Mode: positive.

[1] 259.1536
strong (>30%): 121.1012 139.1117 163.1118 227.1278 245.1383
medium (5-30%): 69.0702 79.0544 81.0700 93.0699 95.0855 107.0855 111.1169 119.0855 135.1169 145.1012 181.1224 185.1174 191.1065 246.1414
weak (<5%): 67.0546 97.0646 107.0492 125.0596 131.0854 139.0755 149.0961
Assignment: C13H23O5+; most likely C13H22O5 as [M+H]+. No structure assigned. Retention 178 s.
Peaks: 67.0546 C5H7+ | 69.0702 C5H9+ | 79.0544 C6H7+ | 81.0700 C6H9+ | 93.0699 C7H9+ | 95.0855 C7H11+ | 97.0646 C6H9O+ | 107.0492 C7H7O+ | 107.0855 C8H11+ | 111.1169 C8H15+ | 119.0855 C9H11+ | 121.1012 C9H13+ | 125.0596 C7H9O2+ | 131.0854 C10H11+ | 135.1169 C10H15+ | 139.0755 C8H11O2+ | 139.1117 C9H15O+ | 145.1012 C11H13+ | 149.0961 C10H13O+ | 163.1118 C11H15O+ | 181.1224 C11H17O2+ | 185.1174 C10H17O3+ | 191.1065 C12H15O2+ | 227.1278 C12H19O4+ | 245.1383 C12H21O5+

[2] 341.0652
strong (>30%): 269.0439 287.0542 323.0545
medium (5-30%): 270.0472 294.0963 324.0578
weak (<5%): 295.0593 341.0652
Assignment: Ion formula C18H13O7+; adduct and structure open. Retention 167 s.
Peaks: 269.0439 C15H9O5+ | 287.0542 C15H11O6+ | 295.0593 C17H11O5+ | 323.0545 C18H11O6+ | 341.0652 C18H13O7+ precursor

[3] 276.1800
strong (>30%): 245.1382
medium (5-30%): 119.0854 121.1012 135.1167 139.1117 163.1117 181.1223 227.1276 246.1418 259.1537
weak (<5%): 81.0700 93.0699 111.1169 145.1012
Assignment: C13H26NO5+; most likely C13H22O5 as [M+NH4]+. No structure assigned. Retention 178 s.
Peaks: 81.0700 C6H9+ | 93.0699 C7H9+ | 111.1169 C8H15+ | 119.0854 C9H11+ | 121.1012 C9H13+ | 135.1167 C10H15+ | 139.1117 C9H15O+ | 145.1012 C11H13+ | 163.1117 C11H15O+ | 181.1223 C11H17O2+ | 227.1276 C12H19O4+ | 245.1382 C12H21O5+ | 259.1537 C13H23O5+

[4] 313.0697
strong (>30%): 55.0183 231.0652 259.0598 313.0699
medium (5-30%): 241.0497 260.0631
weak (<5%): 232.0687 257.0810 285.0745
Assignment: Ion formula C17H13O6+; adduct and structure open. Retention 173 s.
Peaks: 55.0183 C3H3O+ | 231.0652 C13H11O4+ | 241.0497 C14H9O4+ | 257.0810 C15H13O4+ | 259.0598 C14H11O5+ | 285.0745 C16H13O5+ | 313.0699 C17H13O6+ precursor

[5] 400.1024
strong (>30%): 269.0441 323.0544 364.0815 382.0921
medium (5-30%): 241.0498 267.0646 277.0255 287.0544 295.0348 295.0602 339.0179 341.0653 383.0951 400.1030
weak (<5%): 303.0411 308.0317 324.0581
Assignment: Ion formula C20H18NO8+; adduct and structure open. Retention 168 s.
Peaks: 241.0498 C14H9O4+ | 267.0646 C16H11O4+ | 269.0441 C15H9O5+ | 287.0544 C15H11O6+ | 295.0602 C17H11O5+ | 323.0544 C18H11O6+ | 341.0653 C18H13O7+ | 364.0815 C20H14NO6+ | 382.0921 C20H16NO7+ | 400.1030 C20H18NO8+ precursor

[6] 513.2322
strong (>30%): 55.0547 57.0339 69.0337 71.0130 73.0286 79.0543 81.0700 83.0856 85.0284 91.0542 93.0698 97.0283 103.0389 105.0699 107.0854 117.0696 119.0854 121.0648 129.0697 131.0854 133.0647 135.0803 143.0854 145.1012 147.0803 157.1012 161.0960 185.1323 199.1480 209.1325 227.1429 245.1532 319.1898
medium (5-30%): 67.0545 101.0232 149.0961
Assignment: Ion formula C25H37O11+; adduct and structure open. Retention 163 s.
Peaks: 55.0547 C4H7+ | 57.0339 C3H5O+ | 67.0545 C5H7+ | 69.0337 C4H5O+ | 71.0130 C3H3O2+ | 73.0286 C3H5O2+ | 79.0543 C6H7+ | 81.0700 C6H9+ | 83.0856 C6H11+ | 85.0284 C4H5O2+ | 91.0542 C7H7+ | 93.0698 C7H9+ | 97.0283 C5H5O2+ | 101.0232 C4H5O3+ | 103.0389 C4H7O3+ | 105.0699 C8H9+ | 107.0854 C8H11+ | 117.0696 C9H9+ | 119.0854 C9H11+ | 121.0648 C8H9O+ | 129.0697 C10H9+ | 131.0854 C10H11+ | 133.0647 C9H9O+ | 135.0803 C9H11O+ | 143.0854 C11H11+ | 145.1012 C11H13+ | 147.0803 C10H11O+ | 149.0961 C10H13O+ | 157.1012 C12H13+ | 161.0960 C11H13O+ | 185.1323 C14H17+ | 199.1480 C15H19+ | 209.1325 C16H17+ | 227.1429 C16H19O+ | 245.1532 C16H21O2+ | 319.1898 C19H27O4+

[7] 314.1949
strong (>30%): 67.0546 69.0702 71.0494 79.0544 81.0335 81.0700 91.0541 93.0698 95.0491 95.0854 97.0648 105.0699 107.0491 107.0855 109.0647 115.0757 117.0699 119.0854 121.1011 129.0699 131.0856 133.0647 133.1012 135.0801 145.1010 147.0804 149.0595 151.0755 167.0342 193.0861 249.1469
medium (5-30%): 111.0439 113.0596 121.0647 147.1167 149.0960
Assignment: Ion formula C16H28NO5+; adduct and structure open. Retention 164 s.
Peaks: 67.0546 C5H7+ | 69.0702 C5H9+ | 71.0494 C4H7O+ | 79.0544 C6H7+ | 81.0335 C5H5O+ | 81.0700 C6H9+ | 91.0541 C7H7+ | 93.0698 C7H9+ | 95.0491 C6H7O+ | 95.0854 C7H11+ | 97.0648 C6H9O+ | 105.0699 C8H9+ | 107.0491 C7H7O+ | 107.0855 C8H11+ | 109.0647 C7H9O+ | 111.0439 C6H7O2+ | 113.0596 C6H9O2+ | 115.0757 C6H11O2+ | 117.0699 C9H9+ | 119.0854 C9H11+ | 121.0647 C8H9O+ | 121.1011 C9H13+ | 129.0699 C10H9+ | 131.0856 C10H11+ | 133.0647 C9H9O+ | 133.1012 C10H13+ | 135.0801 C9H11O+ | 145.1010 C11H13+ | 147.0804 C10H11O+ | 147.1167 C11H15+ | 149.0595 C9H9O2+ | 149.0960 C10H13O+ | 151.0755 C9H11O2+ | 167.0342 C8H7O4+

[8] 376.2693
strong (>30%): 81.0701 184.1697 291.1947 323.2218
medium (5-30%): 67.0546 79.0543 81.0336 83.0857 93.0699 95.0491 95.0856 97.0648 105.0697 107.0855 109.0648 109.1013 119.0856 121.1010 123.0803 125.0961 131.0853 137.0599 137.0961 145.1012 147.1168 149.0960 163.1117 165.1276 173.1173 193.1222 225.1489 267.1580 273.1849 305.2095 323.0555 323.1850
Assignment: Ion formula C19H38NO6+; adduct and structure open. Retention 170 s.
Peaks: 67.0546 C5H7+ | 79.0543 C6H7+ | 81.0336 C5H5O+ | 81.0701 C6H9+ | 83.0857 C6H11+ | 93.0699 C7H9+ | 95.0491 C6H7O+ | 95.0856 C7H11+ | 97.0648 C6H9O+ | 105.0697 C8H9+ | 107.0855 C8H11+ | 109.0648 C7H9O+ | 109.1013 C8H13+ | 119.0856 C9H11+ | 121.1010 C9H13+ | 123.0803 C8H11O+ | 125.0961 C8H13O+ | 131.0853 C10H11+ | 137.0599 C8H9O2+ | 137.0961 C9H13O+ | 145.1012 C11H13+ | 147.1168 C11H15+ | 149.0960 C10H13O+ | 163.1117 C11H15O+ | 165.1276 C11H17O+ | 173.1173 C9H17O3+ | 184.1697 C11H22NO+ | 193.1222 C12H17O2+ | 273.1849 C18H25O2+ | 291.1947 C18H27O3+ | 305.2095 C19H29O3+ | 323.2218 C19H31O4+

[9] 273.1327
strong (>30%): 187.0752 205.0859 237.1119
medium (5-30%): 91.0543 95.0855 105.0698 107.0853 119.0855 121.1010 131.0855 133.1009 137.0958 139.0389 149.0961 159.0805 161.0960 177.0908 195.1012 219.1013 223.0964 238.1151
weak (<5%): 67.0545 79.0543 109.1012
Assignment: C13H21O6+; most likely C13H20O6 as [M+H]+. No structure assigned. Retention 168 s.
Peaks: 67.0545 C5H7+ | 79.0543 C6H7+ | 91.0543 C7H7+ | 95.0855 C7H11+ | 105.0698 C8H9+ | 107.0853 C8H11+ | 109.1012 C8H13+ | 119.0855 C9H11+ | 121.1010 C9H13+ | 131.0855 C10H11+ | 133.1009 C10H13+ | 137.0958 C9H13O+ | 139.0389 C7H7O3+ | 149.0961 C10H13O+ | 159.0805 C11H11O+ | 161.0960 C11H13O+ | 177.0908 C11H13O2+ | 187.0752 C12H11O2+ | 195.1012 C11H15O3+ | 205.0859 C12H13O3+ | 219.1013 C13H15O3+ | 223.0964 C12H15O4+ | 237.1119 C13H17O4+

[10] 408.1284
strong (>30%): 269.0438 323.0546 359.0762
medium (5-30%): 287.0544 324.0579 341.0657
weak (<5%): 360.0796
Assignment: Level 3: C19H18O9 | [M+NH4]+ | COCc1c(O)c(C(=O)O)c(C)c2c1OC(=O)c1c(C)cc(O)c(CO)c1O2 or isomer. Belongs to Depsides and depsidones. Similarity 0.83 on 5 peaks. Retention 167 s.
Peaks: 287.0544 C15H11O6+ | 323.0546 C18H11O6+ | 341.0657 C18H13O7+ | 359.0762 C18H15O8+

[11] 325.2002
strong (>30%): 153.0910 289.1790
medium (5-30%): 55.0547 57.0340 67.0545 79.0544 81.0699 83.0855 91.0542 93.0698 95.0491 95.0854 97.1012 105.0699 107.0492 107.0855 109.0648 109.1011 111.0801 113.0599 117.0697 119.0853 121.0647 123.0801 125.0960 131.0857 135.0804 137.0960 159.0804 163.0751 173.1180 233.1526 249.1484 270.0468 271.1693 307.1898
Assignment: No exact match. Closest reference: FA 18:2;O3 ([M+H-H2O]+ 311.2217), shifted by +13.9793 (+O -H2). Ion formula C18H29O5+. The link is tentative. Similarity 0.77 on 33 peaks. Retention 165 s.
Peaks: 55.0547 C4H7+ | 67.0545 C5H7+ | 79.0544 C6H7+ | 81.0699 C6H9+ | 83.0855 C6H11+ | 91.0542 C7H7+ | 93.0698 C7H9+ | 95.0491 C6H7O+ | 95.0854 C7H11+ | 97.1012 C7H13+ | 105.0699 C8H9+ | 107.0492 C7H7O+ | 107.0855 C8H11+ | 109.0648 C7H9O+ | 109.1011 C8H13+ | 111.0801 C7H11O+ | 117.0697 C9H9+ | 119.0853 C9H11+ | 121.0647 C8H9O+ | 123.0801 C8H11O+ | 125.0960 C8H13O+ | 131.0857 C10H11+ | 135.0804 C9H11O+ | 137.0960 C9H13O+ | 159.0804 C11H11O+ | 163.0751 C10H11O2+ | 249.1484 C15H21O3+ | 271.1693 C18H23O2+ | 289.1790 C18H25O3+ | 307.1898 C18H27O4+

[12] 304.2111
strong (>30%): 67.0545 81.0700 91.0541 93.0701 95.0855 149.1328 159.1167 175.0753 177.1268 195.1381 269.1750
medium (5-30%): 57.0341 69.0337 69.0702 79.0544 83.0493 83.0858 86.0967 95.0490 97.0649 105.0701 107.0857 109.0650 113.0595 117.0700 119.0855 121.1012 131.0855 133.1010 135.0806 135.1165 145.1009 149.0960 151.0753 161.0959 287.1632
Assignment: C15H30NO5+; most likely C15H26O5 as [M+NH4]+. No structure assigned. Retention 177 s.
Peaks: 57.0341 C3H5O+ | 67.0545 C5H7+ | 69.0337 C4H5O+ | 69.0702 C5H9+ | 79.0544 C6H7+ | 81.0700 C6H9+ | 83.0493 C5H7O+ | 83.0858 C6H11+ | 91.0541 C7H7+ | 93.0701 C7H9+ | 95.0490 C6H7O+ | 95.0855 C7H11+ | 97.0649 C6H9O+ | 105.0701 C8H9+ | 107.0857 C8H11+ | 109.0650 C7H9O+ | 113.0595 C6H9O2+ | 117.0700 C9H9+ | 119.0855 C9H11+ | 121.1012 C9H13+ | 131.0855 C10H11+ | 133.1010 C10H13+ | 135.0806 C9H11O+ | 135.1165 C10H15+ | 145.1009 C11H13+ | 149.0960 C10H13O+ | 149.1328 C11H17+ | 151.0753 C9H11O2+ | 159.1167 C12H15+ | 161.0959 C11H13O+ | 177.1268 C12H17O+ | 195.1381 C12H19O2+ | 269.1750 C15H25O4+

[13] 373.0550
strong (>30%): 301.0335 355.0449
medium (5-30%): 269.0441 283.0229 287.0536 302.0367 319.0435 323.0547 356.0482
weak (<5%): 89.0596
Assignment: Ion formula C18H13O9+; adduct and structure open. Retention 166 s.
Peaks: 269.0441 C15H9O5+ | 287.0536 C15H11O6+ | 301.0335 C15H9O7+ | 319.0435 C15H11O8+ | 355.0449 C18H11O8+

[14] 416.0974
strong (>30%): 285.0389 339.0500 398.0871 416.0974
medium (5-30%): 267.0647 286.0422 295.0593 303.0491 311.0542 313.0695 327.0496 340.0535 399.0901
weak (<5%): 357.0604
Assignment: Ion formula C20H18NO9+; adduct and structure open. Retention 178 s.
Peaks: 267.0647 C16H11O4+ | 285.0389 C15H9O6+ | 295.0593 C17H11O5+ | 303.0491 C15H11O7+ | 311.0542 C17H11O6+ | 313.0695 C17H13O6+ | 327.0496 C17H11O7+ | 339.0500 C18H11O7+ | 357.0604 C18H13O8+ | 398.0871 C20H16NO8+ | 416.0974 C20H18NO9+ precursor

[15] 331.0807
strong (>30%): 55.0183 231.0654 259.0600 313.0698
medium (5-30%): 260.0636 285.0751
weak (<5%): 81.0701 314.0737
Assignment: Ion formula C17H15O7+; adduct and structure open. Retention 174 s.
Peaks: 55.0183 C3H3O+ | 81.0701 C6H9+ | 231.0654 C13H11O4+ | 259.0600 C14H11O5+ | 285.0751 C16H13O5+ | 313.0698 C17H13O6+

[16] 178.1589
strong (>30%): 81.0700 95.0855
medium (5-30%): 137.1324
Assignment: Ion formula C12H20N+; adduct and structure open. Retention 175 s.
Peaks: 81.0700 C6H9+ | 95.0855 C7H11+ | 137.1324 C10H17+

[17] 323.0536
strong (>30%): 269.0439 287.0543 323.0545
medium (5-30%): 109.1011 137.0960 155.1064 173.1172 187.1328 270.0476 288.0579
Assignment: Ion formula C18H11O6+; adduct and structure open. Retention 168 s.
Peaks: 269.0439 C15H9O5+ | 323.0545 C18H11O6+ precursor

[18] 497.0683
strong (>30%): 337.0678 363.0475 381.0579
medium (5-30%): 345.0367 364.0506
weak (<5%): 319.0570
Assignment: C22H18NaO12+; most likely C22H18O12 as [M+Na]+. No structure assigned. Retention 167 s.
Structure candidates for C22H18O12 [M+Na]+, most likely first: 10% Cc1cc(O)c(CO)c2c1C(=O)Oc1c(COC(=O)C=CC(=O)O)c(O)c(C(=O)O)c(C)c1O2 | 90% other
Peaks: 319.0570 C17H12NaO5+ | 337.0678 C17H14NaO6+ | 345.0367 C18H10NaO6+ | 363.0475 C18H12NaO7+ | 381.0579 C18H14NaO8+

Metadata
Source given for the study: environmental samples
Instrument: Q Exactive
Preparation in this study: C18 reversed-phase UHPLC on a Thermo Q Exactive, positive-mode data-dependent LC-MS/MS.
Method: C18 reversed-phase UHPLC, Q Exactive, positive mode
Dataset: EMP 500 Metabolomics
Keywords: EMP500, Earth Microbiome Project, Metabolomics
